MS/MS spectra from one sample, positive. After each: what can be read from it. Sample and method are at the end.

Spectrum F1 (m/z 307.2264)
79.0543   7.1 = C6H7+
81.0695   12.6 = C6H9+
91.0538   7.4 = C7H7+
93.0701   12.1 = C7H9+
95.0853   11.8 = C7H11+
105.0697   16.6 = C8H9+
107.0853   12.1 = C8H11+
109.0641   5.0 = C7H9O+
119.0847   14.3 = C9H11+
120.0811   8.0
121.0646   9.1 = C8H9O+
121.1016   6.1 = C9H13+
131.0850   8.0 = C10H11+
133.1017   6.6 = C10H13+
145.0998   8.8
161.1319   5.7 = C12H17+
164.1425   17.1
167.9939   5.2
261.2211   28.4 = C18H29O+
289.2158   100.0 = C19H29O2+
290.2198   18.6
305.2109   5.0
ID: Ion formula C19H31O3+; adduct and structure open. (p = 1.00). Observed at 582 s.

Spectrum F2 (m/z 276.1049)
81.0707   1.7
124.0209   1.7
149.0254   2.6
167.9942   2.2
173.0288   2.1
174.0365   100.0 = C10H8NS+
175.0399   11.5
176.0320   3.0
202.0313   35.2 = C11H8NOS+
203.0352   4.5
220.0421   34.5 = C11H10NO2S+
221.0448   3.3
276.1046   48.8 = precursor
ID: C15H18NO2S+; most likely C15H17NO2S as [M+H]+. No structure assigned. (p = 0.91). Observed at 582 s.
Chance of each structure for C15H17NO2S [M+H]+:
CCCCOC(=O)CSc1cccc2cccnc12 (in silico) (15%)
other (85%)

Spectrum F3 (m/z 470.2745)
70.0282   100.0 = C3H4NO+
71.0309   6.6
81.0697   13.9 = C6H9+
84.0446   8.7 = C4H6NO+
88.0388   12.1 = C3H6NO2+
93.0697   8.6 = C7H9+
95.0855   25.4 = C7H11+
109.1014   15.8 = C8H13+
121.1008   9.9 = C9H13+
131.0851   6.5 = C10H11+
135.1163   8.7 = C10H15+
159.0763   14.5
252.1584   7.1 = C14H22NO3+
330.2431   15.5 = C21H32NO2+
337.2373   16.4 = C20H33O4+
348.2536   44.0 = C21H34NO3+
349.2571   8.7
362.2672   17.3 = C22H36NO3+
380.2790   22.1 = C22H38NO4+
388.2484   42.8 = C23H34NO4+
389.2524   12.2
406.2583   13.8 = C23H36NO5+
ID: Ion formula probably C24H40NO8+. (p = 0.80). Observed at 599 s.

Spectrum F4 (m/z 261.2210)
93.0694   10.5 = C7H9+
95.0848   6.3 = C7H11+
121.0646   9.3 = C8H9O+
135.0795   5.1 = C9H11O+
177.1264   8.1 = C12H17O+
259.1656   6.5
261.2211   100.0 = precursor
ID: Ion formula C18H29O+; adduct and structure open. (p = 1.00). Observed at 605 s.

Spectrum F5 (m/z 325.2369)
79.0540   5.6 = C6H7+
81.0691   12.6 = C6H9+
93.0697   10.8 = C7H9+
95.0854   19.7 = C7H11+
105.0695   7.7 = C8H9+
107.0851   15.6 = C8H11+
109.0645   8.8 = C7H9O+
109.1008   7.7 = C8H13+
119.0852   8.6 = C9H11+
121.0644   7.8 = C8H9O+
121.1010   8.6 = C9H13+
135.0804   8.9 = C9H11O+
177.1275   5.6 = C12H17O+
191.1427   6.6 = C13H19O+
205.1590   8.7 = C14H21O+
261.2213   57.6 = C18H29O+
262.2247   11.8
289.2159   100.0 = C19H29O2+
290.2188   22.7
305.2115   13.8
307.2269   12.2 = C19H31O3+
323.2218   10.9
ID: Ion formula C19H33O4+; adduct and structure open. (p = 1.00). Observed at 600 s.

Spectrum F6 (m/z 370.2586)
70.0283   18.3 = C3H4NO+
79.0542   10.9 = C6H7+
81.0695   14.9 = C6H9+
90.0546   53.2 = C3H8NO2+
91.0547   13.7 = C7H7+
93.0694   18.4 = C7H9+
95.0848   17.0 = C7H11+
105.0696   9.9 = C8H9+
107.0851   18.0 = C8H11+
121.1008   26.4 = C9H13+
128.0706   15.3 = C6H10NO2+
135.1163   11.7 = C10H15+
139.0496   25.1
140.0524   8.5
145.0979   22.2
147.1161   13.1 = C11H15+
263.2003   31.8 = C17H27O2+
334.2382   37.1 = C20H32NO3+
335.2412   9.7
352.2482   100.0 = C20H34NO4+
353.2509   25.7
370.2613   12.6 = precursor
ID: Ion formula C20H36NO5+; adduct and structure open. (p = 0.99). Observed at 585 s.

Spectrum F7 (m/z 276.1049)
149.0254   1.0
167.9930   1.5
173.0286   2.2
174.0368   100.0 = C10H8NS+
175.0401   12.4
176.0332   2.2
202.0322   32.7 = C11H8NOS+
203.0349   4.0
220.0424   28.4 = C11H10NO2S+
221.0452   3.8
276.1049   38.4 = precursor
ID: C15H18NO2S+; most likely C15H17NO2S as [M+H]+. No structure assigned. (p = 0.91). Observed at 583 s.
Chance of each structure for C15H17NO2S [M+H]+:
CCCCOC(=O)CSc1cccc2cccnc12 (in silico) (15%)
other (85%)

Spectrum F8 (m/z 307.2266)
79.0535   5.0 = C6H7+
81.0692   7.8 = C6H9+
91.0540   6.3 = C7H7+
93.0695   10.6 = C7H9+
95.0849   11.3 = C7H11+
105.0695   15.1 = C8H9+
107.0851   9.1 = C8H11+
109.0642   5.5 = C7H9O+
119.0857   11.3 = C9H11+
120.0815   5.8
121.0643   5.9 = C8H9O+
123.0800   4.2 = C8H11O+
131.0859   5.6 = C10H11+
133.1006   5.0 = C10H13+
145.1006   6.5 = C11H13+
243.2097   5.6 = C18H27+
261.2209   34.6 = C18H29O+
262.2230   5.5
271.2047   5.4 = C19H27O+
289.2158   100.0 = C19H29O2+
290.2193   16.4
307.2268   6.8 = precursor
ID: Ion formula C19H31O3+; adduct and structure open. (p = 1.00). Observed at 587 s.

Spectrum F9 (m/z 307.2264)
79.0541   7.6 = C6H7+
81.0693   14.6 = C6H9+
91.0536   11.8 = C7H7+
93.0697   14.6 = C7H9+
95.0846   13.9 = C7H11+
105.0699   12.8 = C8H9+
107.0846   11.9 = C8H11+
109.0658   6.4
119.0852   16.3 = C9H11+
120.0806   10.1
121.1005   12.3 = C9H13+
131.0858   9.0 = C10H11+
133.1020   7.9
145.0995   8.8
161.1325   6.4 = C12H17+
164.1432   20.7
167.9933   7.0
175.1478   6.5 = C13H19+
261.2211   25.7 = C18H29O+
289.2151   100.0 = C19H29O2+
290.2173   19.3
305.2104   6.9
ID: Formula only (level 4): ion C19H31O3+; adduct uncertain. Observed at 581 s.

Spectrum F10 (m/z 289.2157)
79.0541   7.2 = C6H7+
81.0698   7.6 = C6H9+
91.0539   12.8 = C7H7+
93.0697   11.4 = C7H9+
95.0852   7.5 = C7H11+
105.0693   23.4 = C8H9+
107.0852   9.2 = C8H11+
117.0697   5.9 = C9H9+
119.0854   21.2 = C9H11+
121.0645   6.1 = C8H9O+
131.0848   10.0 = C10H11+
133.1006   8.6 = C10H13+
145.1001   6.5 = C11H13+
147.1168   5.2 = C11H15+
159.1161   6.0 = C12H15+
161.1317   5.7 = C12H17+
175.1471   5.8 = C13H19+
177.1274   5.7 = C12H17O+
261.2209   25.0 = C18H29O+
262.2246   4.8
271.2055   6.5 = C19H27O+
289.2159   100.0 = precursor
ID: Ion formula C19H29O2+; adduct and structure open. (p = 1.00). Observed at 586 s.

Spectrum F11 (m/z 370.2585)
70.0284   10.9 = C3H4NO+
79.0538   13.5 = C6H7+
81.0697   15.9 = C6H9+
90.0546   50.0 = C3H8NO2+
91.0546   14.4 = C7H7+
93.0694   14.9 = C7H9+
95.0851   13.6 = C7H11+
105.0695   8.6 = C8H9+
107.0851   17.1 = C8H11+
111.0799   9.4 = C7H11O+
121.1007   27.5 = C9H13+
128.0702   8.0 = C6H10NO2+
135.1165   13.7 = C10H15+
139.0500   11.4
145.0988   12.3
147.1163   12.4 = C11H15+
263.2006   35.0 = C17H27O2+
334.2376   40.4 = C20H32NO3+
335.2407   10.4
352.2481   100.0 = C20H34NO4+
353.2514   24.4
370.2588   15.2 = precursor
ID: Ion formula C20H36NO5+; adduct and structure open. (p = 0.99). Observed at 586 s.

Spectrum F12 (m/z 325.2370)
79.0541   5.3 = C6H7+
81.0696   18.1 = C6H9+
91.0540   4.4 = C7H7+
93.0699   8.1 = C7H9+
95.0854   21.4 = C7H11+
105.0697   7.9 = C8H9+
107.0855   7.8 = C8H11+
109.1014   6.0 = C8H13+
119.0852   9.0 = C9H11+
121.1011   6.2 = C9H13+
133.1010   4.2 = C10H13+
135.0798   4.4 = C9H11O+
145.1006   4.4 = C11H13+
177.1268   3.9
191.1428   3.9
261.2214   45.2 = C18H29O+
262.2245   7.4
271.2061   4.7
279.2318   8.5 = C18H31O2+
289.2163   100.0 = C19H29O2+
290.2195   21.3
307.2266   5.7 = C19H31O3+
ID: C19H33O4+; most likely C19H32O4 as [M+H]+. No structure assigned. (p = 0.93). Observed at 585 s.

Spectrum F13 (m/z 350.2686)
72.0440   36.4 = C3H6NO+
81.0695   22.0 = C6H9+
91.0539   11.8 = C7H7+
93.0695   27.1 = C7H9+
95.0853   21.0 = C7H11+
99.0441   9.4 = C5H7O2+
105.0694   22.3 = C8H9+
107.0850   26.4 = C8H11+
109.1012   10.9 = C8H13+
119.0852   46.3 = C9H11+
121.1008   23.7 = C9H13+
125.0591   22.3 = C7H9O2+
133.1010   26.8 = C10H13+
135.1171   13.9 = C10H15+
142.0855   15.5 = C7H12NO2+
145.1016   10.7 = C11H13+
175.1476   12.7 = C13H19+
179.1064   12.7 = C11H15O2+
187.1475   14.5 = C14H19+
332.2590   23.4
348.2217   9.7
350.2687   100.0 = precursor
ID: C21H36NO3+; most likely C21H35NO3 as [M+H]+. No structure assigned. (p = 0.92). Observed at 604 s.

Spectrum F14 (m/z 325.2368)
79.0537   4.6 = C6H7+
81.0693   21.3 = C6H9+
91.0541   4.8 = C7H7+
93.0694   11.1 = C7H9+
95.0854   20.5 = C7H11+
105.0697   10.7 = C8H9+
107.0853   9.7 = C8H11+
109.1009   7.5 = C8H13+
119.0850   11.0 = C9H11+
121.1009   7.7 = C9H13+
131.0852   4.1 = C10H11+
133.1006   5.6 = C10H13+
145.1007   6.2 = C11H13+
161.1324   4.0
261.2211   43.2 = C18H29O+
262.2250   6.8
271.2053   4.1 = C19H27O+
279.2318   6.6 = C18H31O2+
289.2159   100.0 = C19H29O2+
290.2196   18.1
305.2101   4.4
307.2259   5.9 = C19H31O3+
ID: C19H33O4+; most likely C19H32O4 as [M+H]+. No structure assigned. (p = 0.93). Observed at 583 s.

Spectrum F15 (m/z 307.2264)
79.0538   5.6 = C6H7+
81.0695   5.2 = C6H9+
91.0540   4.6 = C7H7+
93.0694   10.6 = C7H9+
95.0852   5.8 = C7H11+
105.0696   9.0 = C8H9+
107.0852   12.6 = C8H11+
109.0645   7.1 = C7H9O+
119.0851   8.0 = C9H11+
121.0644   20.4 = C8H9O+
121.1005   3.8
131.0852   4.2 = C10H11+
133.1003   3.6
135.0802   9.3 = C9H11O+
145.1005   4.2 = C11H13+
163.1116   4.8 = C11H15O+
165.1270   5.1 = C11H17O+
177.1270   15.1 = C12H17O+
261.2209   14.8 = C18H29O+
289.2155   100.0 = C19H29O2+
290.2189   18.5
307.2262   3.5 = precursor
ID: Ion formula C19H31O3+; adduct and structure open. (p = 1.00). Observed at 603 s.

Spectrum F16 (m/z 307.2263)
79.0542   7.3 = C6H7+
81.0698   14.8 = C6H9+
91.0537   10.9 = C7H7+
93.0694   15.5 = C7H9+
95.0853   16.7 = C7H11+
105.0697   22.5 = C8H9+
107.0855   15.7 = C8H11+
119.0856   22.1 = C9H11+
121.0647   10.2 = C8H9O+
121.1010   6.7 = C9H13+
131.0844   9.2 = C10H11+
133.1009   8.9 = C10H13+
135.0802   7.7 = C9H11O+
145.1006   7.8 = C11H13+
164.1434   6.7
177.1265   6.9 = C12H17O+
261.2212   41.2 = C18H29O+
262.2243   7.5
271.2062   6.0
289.2157   100.0 = C19H29O2+
290.2190   20.6
307.2267   6.3 = precursor
ID: Ion formula C19H31O3+; adduct and structure open. (p = 1.00). Observed at 586 s.

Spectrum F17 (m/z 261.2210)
93.0699   8.7 = C7H9+
95.0855   4.8 = C7H11+
109.0645   8.6 = C7H9O+
119.0851   5.6 = C9H11+
121.0642   12.0 = C8H9O+
135.0791   5.5
177.1266   6.3 = C12H17O+
259.1660   8.2
261.2212   100.0 = precursor
ID: Ion formula C18H29O+; adduct and structure open. (p = 1.00). Observed at 604 s.

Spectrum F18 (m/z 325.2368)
79.0539   9.9 = C6H7+
81.0702   23.1 = C6H9+
91.0538   9.1 = C7H7+
93.0697   20.7 = C7H9+
95.0853   25.8 = C7H11+
105.0692   12.0 = C8H9+
107.0853   24.0 = C8H11+
109.0645   12.9 = C7H9O+
119.0849   19.0 = C9H11+
121.0642   16.8 = C8H9O+
121.1009   15.0 = C9H13+
131.0850   10.2 = C10H11+
133.1014   11.5 = C10H13+
135.0808   10.3 = C9H11O+
159.1169   10.8 = C12H15+
177.1273   10.2 = C12H17O+
191.1433   10.4 = C13H19O+
205.1589   11.4 = C14H21O+
261.2212   70.9 = C18H29O+
262.2256   13.1
289.2163   100.0 = C19H29O2+
290.2204   19.6
ID: C19H33O4+; most likely C19H32O4 as [M+H]+. No structure assigned. (p = 0.93). Observed at 598 s.

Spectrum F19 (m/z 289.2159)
79.0544   6.3 = C6H7+
81.0697   6.5 = C6H9+
91.0540   10.6 = C7H7+
93.0693   10.3 = C7H9+
95.0855   6.9 = C7H11+
105.0695   23.3 = C8H9+
107.0854   10.6 = C8H11+
117.0697   4.9 = C9H9+
119.0854   20.1 = C9H11+
121.0645   5.4 = C8H9O+
121.1011   4.8 = C9H13+
131.0856   8.0 = C10H11+
133.1014   7.5 = C10H13+
135.0813   4.6
145.1009   6.7 = C11H13+
159.1171   5.0 = C12H15+
175.1476   6.9 = C13H19+
177.1269   6.0 = C12H17O+
261.2211   26.3 = C18H29O+
262.2255   4.2
271.2062   8.1
289.2161   100.0 = precursor
ID: Ion formula C19H29O2+; adduct and structure open. (p = 1.00). Observed at 585 s.

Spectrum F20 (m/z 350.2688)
72.0440   28.8 = C3H6NO+
81.0696   16.5 = C6H9+
93.0695   22.2 = C7H9+
95.0852   12.7 = C7H11+
99.0439   8.7 = C5H7O2+
105.0694   16.9 = C8H9+
107.0851   22.1 = C8H11+
109.1006   9.3 = C8H13+
119.0851   35.1 = C9H11+
121.1007   19.9 = C9H13+
125.0593   15.9 = C7H9O2+
133.1008   22.4 = C10H13+
135.1165   13.7 = C10H15+
142.0857   12.0 = C7H12NO2+
145.1007   8.9 = C11H13+
161.0960   7.8 = C11H13O+
175.1474   9.8 = C13H19+
179.1065   9.1 = C11H15O2+
187.1476   13.5 = C14H19+
287.2004   8.7 = C19H27O2+
332.2587   25.3 = C21H34NO2+
350.2684   100.0 = precursor
ID: C21H36NO3+; most likely C21H35NO3 as [M+H]+. No structure assigned. (p = 0.92). Observed at 607 s.

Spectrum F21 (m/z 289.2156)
79.0540   6.8 = C6H7+
81.0692   8.4 = C6H9+
91.0538   12.0 = C7H7+
93.0698   10.7 = C7H9+
95.0852   11.3 = C7H11+
105.0697   21.2 = C8H9+
107.0853   8.4 = C8H11+
117.0703   4.8 = C9H9+
119.0853   19.3 = C9H11+
121.0647   6.5 = C8H9O+
131.0851   9.1 = C10H11+
133.1002   7.0 = C10H13+
135.0804   6.5 = C9H11O+
145.1002   7.2 = C11H13+
147.1170   4.8 = C11H15+
175.1484   6.0 = C13H19+
177.1275   5.0 = C12H17O+
243.2100   4.6 = C18H27+
261.2217   25.8 = C18H29O+
262.2239   4.9
271.2040   6.2 = C19H27O+
289.2157   100.0 = precursor
ID: Ion formula C19H29O2+; adduct and structure open. (p = 1.00) Possibly an in-source product of F16. Observed at 583 s.

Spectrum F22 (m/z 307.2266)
79.0543   12.4 = C6H7+
81.0702   10.2 = C6H9+
91.0540   14.4 = C7H7+
93.0701   13.0 = C7H9+
95.0854   14.6 = C7H11+
105.0699   19.0 = C8H9+
107.0854   14.8 = C8H11+
109.0645   6.7 = C7H9O+
119.0853   19.4 = C9H11+
121.0648   8.2 = C8H9O+
121.1005   7.7 = C9H13+
131.0857   7.2 = C10H11+
133.1014   7.5 = C10H13+
145.1011   8.5 = C11H13+
164.1442   7.5
177.1285   6.0
261.2215   37.5 = C18H29O+
262.2242   7.1
271.2053   6.9 = C19H27O+
289.2162   100.0 = C19H29O2+
290.2203   21.1
307.2285   6.2 = precursor
ID: Ion formula C19H31O3+; adduct and structure open. (p = 1.00). Observed at 585 s.

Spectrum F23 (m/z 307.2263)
79.0541   7.4 = C6H7+
81.0698   7.5 = C6H9+
91.0541   5.7 = C7H7+
93.0695   13.8 = C7H9+
95.0846   10.2 = C7H11+
105.0697   12.4 = C8H9+
107.0852   15.1 = C8H11+
109.0640   9.9 = C7H9O+
119.0847   9.0 = C9H11+
120.0821   5.9
121.0643   21.1 = C8H9O+
121.1009   6.7 = C9H13+
131.0854   7.0 = C10H11+
135.0808   8.7 = C9H11O+
159.1169   6.0 = C12H15+
164.1436   5.8
165.1285   6.4
177.1268   13.9 = C12H17O+
261.2209   22.5 = C18H29O+
289.2159   100.0 = C19H29O2+
290.2197   20.8
307.2299   7.7
ID: Ion formula C19H31O3+; adduct and structure open. (p = 1.00). Observed at 600 s.

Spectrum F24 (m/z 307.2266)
79.0539   7.7 = C6H7+
81.0697   6.3 = C6H9+
91.0538   5.0 = C7H7+
93.0698   11.6 = C7H9+
95.0854   5.8 = C7H11+
105.0699   10.7 = C8H9+
107.0854   14.8 = C8H11+
109.0645   6.9 = C7H9O+
119.0849   8.9 = C9H11+
121.0646   21.2 = C8H9O+
121.1009   4.1 = C9H13+
131.0851   5.3 = C10H11+
133.1009   3.7
135.0801   10.6 = C9H11O+
145.1006   4.6 = C11H13+
163.1115   5.4 = C11H15O+
165.1271   5.6 = C11H17O+
177.1272   13.8 = C12H17O+
261.2214   17.8 = C18H29O+
289.2158   100.0 = C19H29O2+
290.2195   20.0
307.2260   3.9 = precursor
ID: Ion formula C19H31O3+; adduct and structure open. (p = 1.00). Observed at 601 s.

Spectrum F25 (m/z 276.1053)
149.0267   5.0
167.9930   3.9
173.0289   2.4
174.0366   100.0 = C10H8NS+
175.0399   12.5
176.0331   3.5
202.0313   35.1 = C11H8NOS+
203.0345   5.1
220.0423   33.0 = C11H10NO2S+
221.0449   4.4
274.0917   2.2
276.1048   48.3 = precursor
ID: C15H18NO2S+; most likely C15H17NO2S as [M+H]+. No structure assigned. (p = 0.91). Observed at 581 s.
Chance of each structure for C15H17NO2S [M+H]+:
CCCCOC(=O)CSc1cccc2cccnc12 (in silico) (15%)
other (85%)

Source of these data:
Source: Burkholderia cenocepacia
Acquired on: impact II
This injection: method: positive mode, impact II; strain: J2315; medium: M9 minimal medium; extract: C18 SPE
Title: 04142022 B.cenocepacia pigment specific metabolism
